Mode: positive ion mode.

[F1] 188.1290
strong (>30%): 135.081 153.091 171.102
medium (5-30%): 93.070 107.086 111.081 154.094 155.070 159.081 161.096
Likely formula C9H14O3 ([M+NH4]+, ion C9H18NO3+). tR 4.1 min.
Peaks: 93.070: C7H9+ (loss of C2H9NO3); 107.086: C8H11+ (loss of CH7NO3); 111.081: C7H11O+ (loss of C2H7NO2); 135.081: C9H11O+ (loss of 2 H2O + NH3); 153.091: C9H13O2+ (loss of H2O + NH3); 171.102: C9H15O3+ (loss of NH3)
Candidates for C9H14O3 [M+NH4]+, with the chance of each: 5-(4-oxopentyl)oxolan-2-one, CC(=O)CCCC1CCC(=O)O1: 0.22; 6-(3-oxobutyl)oxan-2-one, CC(=O)CCC1CCCC(=O)O1: 0.04; other: 0.74

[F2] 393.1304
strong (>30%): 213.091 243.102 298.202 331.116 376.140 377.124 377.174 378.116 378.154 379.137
Unknown. tR 4.3 min.

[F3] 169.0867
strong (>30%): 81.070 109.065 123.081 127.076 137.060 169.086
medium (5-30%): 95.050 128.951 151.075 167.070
The ion is C9H13O3+. tR 4.4 min.
Peaks: 81.070: C6H9+ (loss of C3H4O3); 95.050: C6H7O+ (loss of C3H6O2); 109.065: C7H9O+ (loss of C2H4O2); 123.081: C8H11O+ (loss of CH2O2); 127.076: C7H11O2+ (loss of C2H2O); 137.060: C8H9O2+ (loss of CH4O); 151.075: C9H11O2+ (loss of H2O); 169.086: precursor

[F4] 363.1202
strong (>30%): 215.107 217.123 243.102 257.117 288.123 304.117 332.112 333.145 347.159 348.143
Unassigned. tR 4.3 min.

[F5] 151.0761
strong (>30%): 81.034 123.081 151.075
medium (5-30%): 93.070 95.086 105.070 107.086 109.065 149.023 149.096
The ion is C9H11O2+. tR 4.2 min.
Peaks: 81.034: C5H5O+ (loss of C4H6O); 93.070: C7H9+ (loss of C2H2O2); 95.086: C7H11+ (loss of C2O2); 105.070: C8H9+ (loss of CH2O2); 107.086: C8H11+ (loss of CO2); 109.065: C7H9O+ (loss of C2H2O); 123.081: C8H11O+ (loss of CO); 151.075: precursor

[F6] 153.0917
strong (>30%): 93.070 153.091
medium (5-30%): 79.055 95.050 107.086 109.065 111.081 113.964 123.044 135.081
The ion is C9H13O2+. tR 3.9 min.
Peaks: 79.055: C6H7+ (loss of C3H6O2); 93.070: C7H9+ (loss of C2H4O2); 95.050: C6H7O+ (loss of C3H6O); 107.086: C8H11+ (loss of CH2O2); 109.065: C7H9O+ (loss of C2H4O); 111.081: C7H11O+ (loss of C2H2O); 123.044: C7H7O2+ (loss of C2H6); 135.081: C9H11O+ (loss of H2O); 153.091: precursor

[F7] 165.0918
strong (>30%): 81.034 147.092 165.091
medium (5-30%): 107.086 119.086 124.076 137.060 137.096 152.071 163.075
The ion is C10H13O2+. tR 4.5 min.
Peaks: 81.034: C5H5O+ (loss of C5H8O); 107.086: C8H11+ (loss of C2H2O2); 119.086: C9H11+ (loss of CH2O2); 137.060: C8H9O2+ (loss of C2H4); 137.096: C9H13O+ (loss of CO); 165.091: precursor

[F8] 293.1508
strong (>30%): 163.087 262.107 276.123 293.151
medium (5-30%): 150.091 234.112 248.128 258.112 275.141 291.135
Likely formula C15H17NO4 ([M+NH4]+, ion C15H21N2O4+). tR 4.3 min.
Peaks: 150.091: C9H12NO+; 163.087: C9H11N2O+; 234.112: C13H16NO3+ (loss of C2H5NO); 248.128: C14H18NO3+ (loss of CH3NO); 258.112: C15H16NO3+ (loss of H2O + NH3); 262.107: C14H16NO4+ (loss of CH5N); 275.141: C15H19N2O3+ (loss of H2O); 276.123: C15H18NO4+ (loss of NH3); 293.151: precursor

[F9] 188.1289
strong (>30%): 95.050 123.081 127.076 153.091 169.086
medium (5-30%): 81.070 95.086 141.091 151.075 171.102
Likely formula C9H14O3 ([M+NH4]+, ion C9H18NO3+). tR 4.2 min.
Peaks: 81.070: C6H9+; 95.050: C6H7O+ (loss of C3H11NO2); 95.086: C7H11+ (loss of C2H7NO3); 123.081: C8H11O+ (loss of CH7NO2); 127.076: C7H11O2+ (loss of C2H7NO); 141.091: C8H13O2+ (loss of CH5NO); 153.091: C9H13O2+ (loss of H2O + NH3); 171.102: C9H15O3+ (loss of NH3)

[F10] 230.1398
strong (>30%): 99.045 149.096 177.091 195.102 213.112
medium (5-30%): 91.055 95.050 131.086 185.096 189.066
The ion is C11H20NO4+. tR 4.0 min.
Peaks: 91.055: C7H7+; 95.050: C6H7O+; 99.045: C5H7O2+; 131.086: C10H11+ (loss of CH9NO4); 149.096: C10H13O+ (loss of CH7NO3); 177.091: C11H13O2+ (loss of 2 H2O + NH3); 195.102: C11H15O3+ (loss of H2O + NH3); 213.112: C11H17O4+ (loss of NH3)

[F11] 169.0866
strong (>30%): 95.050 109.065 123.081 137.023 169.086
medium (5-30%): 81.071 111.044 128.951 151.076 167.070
Likely formula C9H12O3 ([M+H]+, ion C9H13O3+). tR 4.3 min.
Peaks: 81.071: C6H9+ (loss of C3H4O3); 95.050: C6H7O+ (loss of C3H6O2); 109.065: C7H9O+ (loss of C2H4O2); 111.044: C6H7O2+ (loss of C3H6O); 123.081: C8H11O+ (loss of CH2O2); 151.076: C9H11O2+ (loss of H2O); 169.086: precursor

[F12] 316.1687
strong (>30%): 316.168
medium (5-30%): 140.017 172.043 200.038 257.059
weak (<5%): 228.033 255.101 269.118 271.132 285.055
Unknown. tR 4.5 min.

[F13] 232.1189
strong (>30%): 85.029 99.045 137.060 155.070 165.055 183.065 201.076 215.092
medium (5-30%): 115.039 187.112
Likely formula C10H14O5 ([M+NH4]+, ion C10H18NO5+). tR 3.9 min.
Peaks: 85.029: C4H5O2+; 99.045: C5H7O2+; 115.039: C5H7O3+; 137.060: C8H9O2+ (loss of C2H9NO3); 155.070: C8H11O3+ (loss of C2H7NO2); 165.055: C9H9O3+ (loss of CH9NO2); 183.065: C9H11O4+ (loss of CH7NO); 201.076: C9H13O5+ (loss of CH5N); 215.092: C10H15O5+ (loss of NH3)

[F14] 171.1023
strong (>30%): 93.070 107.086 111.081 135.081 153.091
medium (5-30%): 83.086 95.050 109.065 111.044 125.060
The ion is C9H15O3+. tR 4.1 min.
Peaks: 83.086: C6H11+ (loss of C3H4O3); 93.070: C7H9+ (loss of C2H6O3); 95.050: C6H7O+ (loss of C3H8O2); 107.086: C8H11+ (loss of CH2O2 + H2O); 109.065: C7H9O+ (loss of C2H6O2); 111.044: C6H7O2+ (loss of C3H8O); 111.081: C7H11O+ (loss of C2H4O2); 125.060: C7H9O2+ (loss of C2H6O); 135.081: C9H11O+ (loss of 2 H2O); 153.091: C9H13O2+ (loss of H2O)

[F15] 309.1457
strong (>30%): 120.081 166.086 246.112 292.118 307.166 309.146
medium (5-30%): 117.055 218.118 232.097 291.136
Best ion formula, uncertain: C15H21N2O5+. tR 4.0 min.
Peaks: 117.055: C5H9O3+; 120.081: C8H10N+; 166.086: C9H12NO2+; 218.118: C13H16NO2+ (loss of C2H5NO3); 232.097: C13H14NO3+ (loss of C2H7NO2); 246.112: C14H16NO3+ (loss of CH5NO2); 291.136: C15H19N2O4+ (loss of H2O); 292.118: C15H18NO5+ (loss of NH3); 309.146: precursor

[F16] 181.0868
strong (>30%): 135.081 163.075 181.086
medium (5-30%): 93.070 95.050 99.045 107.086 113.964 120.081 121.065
Precursor ion composition C10H13O3+; no structure assigned. tR 4.1 min.
Peaks: 93.070: C7H9+ (loss of C3H4O3); 95.050: C6H7O+ (loss of C4H6O2); 99.045: C5H7O2+ (loss of C5H6O); 107.086: C8H11+ (loss of C2H2O3); 121.065: C8H9O+ (loss of C2H4O2); 135.081: C9H11O+ (loss of CH2O2); 163.075: C10H11O2+ (loss of H2O); 181.086: precursor

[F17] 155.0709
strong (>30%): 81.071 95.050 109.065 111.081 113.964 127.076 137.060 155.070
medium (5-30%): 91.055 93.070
The ion is C8H11O3+. tR 4.2 min.
Peaks: 81.071: C6H9+ (loss of C2H2O3); 91.055: C7H7+ (loss of CH2O2 + H2O); 93.070: C7H9+ (loss of CH2O3); 95.050: C6H7O+ (loss of C2H4O2); 109.065: C7H9O+ (loss of CH2O2); 111.081: C7H11O+ (loss of CO2); 127.076: C7H11O2+ (loss of CO); 137.060: C8H9O2+ (loss of H2O); 155.070: precursor

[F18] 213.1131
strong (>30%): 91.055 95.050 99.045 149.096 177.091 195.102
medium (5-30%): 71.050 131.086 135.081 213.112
The ion is C11H17O4+. tR 4.0 min.
Peaks: 71.050: C4H7O+; 91.055: C7H7+; 95.050: C6H7O+; 99.045: C5H7O2+; 131.086: C10H11+ (loss of CH6O4); 135.081: C9H11O+ (loss of C2H6O3); 149.096: C10H13O+ (loss of CH2O2 + H2O); 177.091: C11H13O2+ (loss of 2 H2O); 195.102: C11H15O3+ (loss of H2O); 213.112: precursor

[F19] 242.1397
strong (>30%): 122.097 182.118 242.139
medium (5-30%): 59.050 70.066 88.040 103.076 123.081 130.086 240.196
Likely formula C12H19NO4 ([M+H]+, ion C12H20NO4+). tR 4.1 min.
Peaks: 59.050: C3H7O+; 70.066: C4H8N+; 88.040: C3H6NO2+; 103.076: C5H11O2+; 122.097: C8H12N+; 123.081: C8H11O+; 130.086: C6H12NO2+; 182.118: C10H16NO2+ (loss of C2H4O2); 242.139: precursor
Candidates for C12H19NO4 [M+H]+, with the chance of each: C=C(C)C1CNC(C(=O)OC)C1CC(=O)OC: 0.16; other: 0.84

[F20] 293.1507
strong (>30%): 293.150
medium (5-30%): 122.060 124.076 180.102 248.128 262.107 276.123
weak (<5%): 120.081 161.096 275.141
The ion is C15H21N2O4+. tR 4.2 min.
Peaks: 120.081: C8H10N+; 122.060: C7H8NO+; 124.076: C7H10NO+; 161.096: C11H13O+; 180.102: C10H14NO2+; 248.128: C14H18NO3+ (loss of CH3NO); 262.107: C14H16NO4+ (loss of CH5N); 275.141: C15H19N2O3+ (loss of H2O); 276.123: C15H18NO4+ (loss of NH3); 293.150: precursor

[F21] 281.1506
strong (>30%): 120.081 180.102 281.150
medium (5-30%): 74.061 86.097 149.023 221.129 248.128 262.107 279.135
Likely formula C14H20N2O4 ([M+H]+, ion C14H21N2O4+). Class: Carboxylic acids and derivatives. tR 4.3 min.
Peaks: 74.061: C3H8NO+; 86.097: C5H12N+; 120.081: C8H10N+; 149.023: C8H5O3+; 180.102: C10H14NO2+; 221.129: C12H17N2O2+ (loss of C2H4O2); 281.150: precursor
Candidates for C14H20N2O4 [M+H]+, with the chance of each: COC(=O)C(Cc1ccccc1)NC(=O)C(N)C(C)O (in silico): 0.11; COCC(N)C(=O)NC(Cc1ccccc1)C(=O)OC: 0.04; other: 0.85

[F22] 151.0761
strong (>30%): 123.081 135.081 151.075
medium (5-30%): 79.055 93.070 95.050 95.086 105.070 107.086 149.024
The ion is C9H11O2+. tR 4.2 min.
Peaks: 79.055: C6H7+ (loss of C3H4O2); 93.070: C7H9+ (loss of C2H2O2); 95.050: C6H7O+ (loss of C3H4O); 95.086: C7H11+ (loss of C2O2); 105.070: C8H9+ (loss of CH2O2); 107.086: C8H11+ (loss of CO2); 123.081: C8H11O+ (loss of CO); 151.075: precursor

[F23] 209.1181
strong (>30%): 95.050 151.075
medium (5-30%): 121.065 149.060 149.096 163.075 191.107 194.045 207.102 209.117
The ion is C12H17O3+. tR 4.3 min.
Peaks: 95.050: C6H7O+; 121.065: C8H9O+ (loss of C4H8O2); 149.060: C9H9O2+ (loss of C3H8O); 149.096: C10H13O+ (loss of C2H4O2); 151.075: C9H11O2+ (loss of C3H6O); 163.075: C10H11O2+ (loss of C2H6O); 191.107: C12H15O2+ (loss of H2O); 209.117: precursor

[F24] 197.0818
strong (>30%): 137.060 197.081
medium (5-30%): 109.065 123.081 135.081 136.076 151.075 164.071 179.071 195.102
The ion is C10H13O4+. tR 4.4 min.
Peaks: 109.065: C7H9O+ (loss of C3H4O3); 123.081: C8H11O+ (loss of C2H2O3); 135.081: C9H11O+ (loss of CH2O3); 137.060: C8H9O2+ (loss of C2H4O2); 151.075: C9H11O2+ (loss of CH2O2); 179.071: C10H11O3+ (loss of H2O); 197.081: precursor

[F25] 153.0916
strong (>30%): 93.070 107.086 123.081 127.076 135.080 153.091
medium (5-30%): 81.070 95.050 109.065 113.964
The ion is C9H13O2+. tR 4.2 min.
Peaks: 81.070: C6H9+ (loss of C3H4O2); 93.070: C7H9+ (loss of C2H4O2); 95.050: C6H7O+ (loss of C3H6O); 107.086: C8H11+ (loss of CH2O2); 109.065: C7H9O+ (loss of C2H4O); 123.081: C8H11O+ (loss of CH2O); 127.076: C7H11O2+ (loss of C2H2); 135.080: C9H11O+ (loss of H2O); 153.091: precursor

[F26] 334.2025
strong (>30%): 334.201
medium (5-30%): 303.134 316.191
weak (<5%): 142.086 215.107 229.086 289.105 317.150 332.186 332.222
The ion is C19H28NO4+. tR 4.2 min.
Peaks: 142.086: C7H12NO2+; 215.107: C14H15O2+; 316.191: C19H26NO3+ (loss of H2O); 334.201: precursor
Candidates for C19H27NO4 [M+H]+, with the chance of each: Drotebanol, COc1ccc2c(c1OC)C13CCN(C)C(C2)C1(O)CCC(O)C3: 0.23; other: 0.77

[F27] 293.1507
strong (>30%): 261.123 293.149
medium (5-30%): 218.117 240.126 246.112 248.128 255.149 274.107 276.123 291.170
The ion is C15H21N2O4+. tR 4.0 min.
Peaks: 218.117: C13H16NO2+ (loss of C2H5NO2); 240.126: C15H16N2O+•; 246.112: C14H16NO3+ (loss of CH5NO); 261.123: C14H17N2O3+ (loss of CH4O); 276.123: C15H18NO4+ (loss of NH3); 293.149: precursor

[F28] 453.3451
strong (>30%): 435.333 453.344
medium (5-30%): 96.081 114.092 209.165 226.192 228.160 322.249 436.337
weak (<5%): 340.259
The ion is C24H45N4O4+. tR 4.4 min.
Peaks: 96.081: C6H10N+; 114.092: C6H12NO+; 209.165: C12H21N2O+; 226.192: C12H24N3O+; 228.160: C12H22NO3+; 322.249: C18H32N3O2+; 340.259: C18H34N3O3+; 435.333: C24H43N4O3+ (loss of H2O); 453.344: precursor

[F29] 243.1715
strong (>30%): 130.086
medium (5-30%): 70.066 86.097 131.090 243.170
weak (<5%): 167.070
Likely formula C12H22N2O3 ([M+H]+, ion C12H23N2O3+). tR 4.1 min.
Peaks: 70.066: C4H8N+; 86.097: C5H12N+; 130.086: C6H12NO2+; 243.170: precursor

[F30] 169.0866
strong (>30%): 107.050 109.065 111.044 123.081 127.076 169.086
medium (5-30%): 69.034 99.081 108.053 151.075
The ion is C9H13O3+. tR 4.0 min.
Peaks: 69.034: C4H5O+; 99.081: C6H11O+ (loss of C3H2O2); 107.050: C7H7O+ (loss of C2H6O2); 109.065: C7H9O+ (loss of C2H4O2); 111.044: C6H7O2+ (loss of C3H6O); 123.081: C8H11O+ (loss of CH2O2); 127.076: C7H11O2+ (loss of C2H2O); 151.075: C9H11O2+ (loss of H2O); 169.086: precursor

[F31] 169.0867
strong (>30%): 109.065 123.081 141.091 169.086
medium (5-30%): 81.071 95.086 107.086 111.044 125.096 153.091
The ion is C9H13O3+. tR 3.9 min.
Peaks: 81.071: C6H9+ (loss of C3H4O3); 95.086: C7H11+ (loss of C2H2O3); 107.086: C8H11+ (loss of CH2O3); 109.065: C7H9O+ (loss of C2H4O2); 111.044: C6H7O2+ (loss of C3H6O); 123.081: C8H11O+ (loss of CH2O2); 125.096: C8H13O+ (loss of CO2); 141.091: C8H13O2+ (loss of CO); 169.086: precursor

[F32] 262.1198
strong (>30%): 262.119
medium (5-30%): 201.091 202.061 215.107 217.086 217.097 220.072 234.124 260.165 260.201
[M+H]+ of C13H15N3O3: Imazapyr, CC(C)C1(C)NC(c2ncccc2C(=O)O)=NC1=O, or an isomer much like it. tR 4.2 min.
Peaks: 202.061: C10H8N3O2+ (loss of C3H8O); 215.107: C12H13N3O+•; 217.097: C12H13N2O2+ (loss of CH3NO); 220.072: C10H10N3O3+ (loss of C3H6); 234.124: C12H16N3O2+ (loss of CO); 262.119: precursor

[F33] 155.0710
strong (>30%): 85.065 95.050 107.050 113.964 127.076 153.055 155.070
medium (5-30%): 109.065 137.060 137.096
The ion is C8H11O3+. tR 4.0 min.
Peaks: 85.065: C5H9O+ (loss of C3H2O2); 95.050: C6H7O+ (loss of C2H4O2); 107.050: C7H7O+ (loss of CH4O2); 109.065: C7H9O+ (loss of CH2O2); 127.076: C7H11O2+ (loss of CO); 137.060: C8H9O2+ (loss of H2O); 155.070: precursor

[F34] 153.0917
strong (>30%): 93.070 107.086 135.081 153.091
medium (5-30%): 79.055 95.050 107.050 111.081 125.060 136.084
The ion is C9H13O2+. tR 4.1 min.
Peaks: 79.055: C6H7+ (loss of C3H6O2); 93.070: C7H9+ (loss of C2H4O2); 95.050: C6H7O+ (loss of C3H6O); 107.050: C7H7O+ (loss of C2H6O); 107.086: C8H11+ (loss of CH2O2); 111.081: C7H11O+ (loss of C2H2O); 125.060: C7H9O2+ (loss of C2H4); 135.081: C9H11O+ (loss of H2O); 153.091: precursor

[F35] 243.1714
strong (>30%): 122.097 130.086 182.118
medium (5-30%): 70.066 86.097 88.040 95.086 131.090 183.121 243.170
Likely formula C12H22N2O3 ([M+H]+, ion C12H23N2O3+). tR 3.9 min.
Peaks: 70.066: C4H8N+; 86.097: C5H12N+; 88.040: C3H6NO2+; 95.086: C7H11+; 122.097: C8H12N+; 130.086: C6H12NO2+; 182.118: C10H16NO2+ (loss of C2H7NO); 243.170: precursor
Candidates for C12H22N2O3 [M+H]+, with the chance of each: CCC(C)C(N)C(=O)N1CCCC1C(=O)OC (in silico): 0.13; other: 0.87

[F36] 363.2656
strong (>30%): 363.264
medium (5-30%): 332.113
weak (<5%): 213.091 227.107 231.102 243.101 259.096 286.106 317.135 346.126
Not annotated. tR 4.3 min.

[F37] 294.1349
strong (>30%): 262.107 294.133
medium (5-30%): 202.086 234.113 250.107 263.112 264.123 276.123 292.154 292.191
The ion is C15H20NO5+. tR 4.1 min.
Peaks: 202.086: C12H12NO2+ (loss of C3H8O3); 234.113: C13H16NO3+ (loss of C2H4O2); 250.107: C13H16NO4+ (loss of C2H4O); 262.107: C14H16NO4+ (loss of CH4O); 264.123: C14H18NO4+ (loss of CH2O); 276.123: C15H18NO4+ (loss of H2O); 294.133: precursor

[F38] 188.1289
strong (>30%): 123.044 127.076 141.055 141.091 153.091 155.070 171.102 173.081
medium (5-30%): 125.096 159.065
Likely formula C9H14O3 ([M+NH4]+, ion C9H18NO3+). tR 3.9 min.
Peaks: 125.096: C8H13O+ (loss of CH5NO2); 127.076: C7H11O2+ (loss of C2H7NO); 141.091: C8H13O2+ (loss of CH5NO); 153.091: C9H13O2+ (loss of H2O + NH3); 171.102: C9H15O3+ (loss of NH3)

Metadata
Listed for the study as a whole: Synechococcus, environmental samples
Mass spectrometer: Q Exactive HF-X
Preparation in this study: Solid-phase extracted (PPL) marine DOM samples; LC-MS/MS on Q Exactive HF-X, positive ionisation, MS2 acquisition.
Method: positive mode, MS2, Q Exactive HF-X
Study: DOM Interlab-LCMS 2021 - lab 18
MassIVE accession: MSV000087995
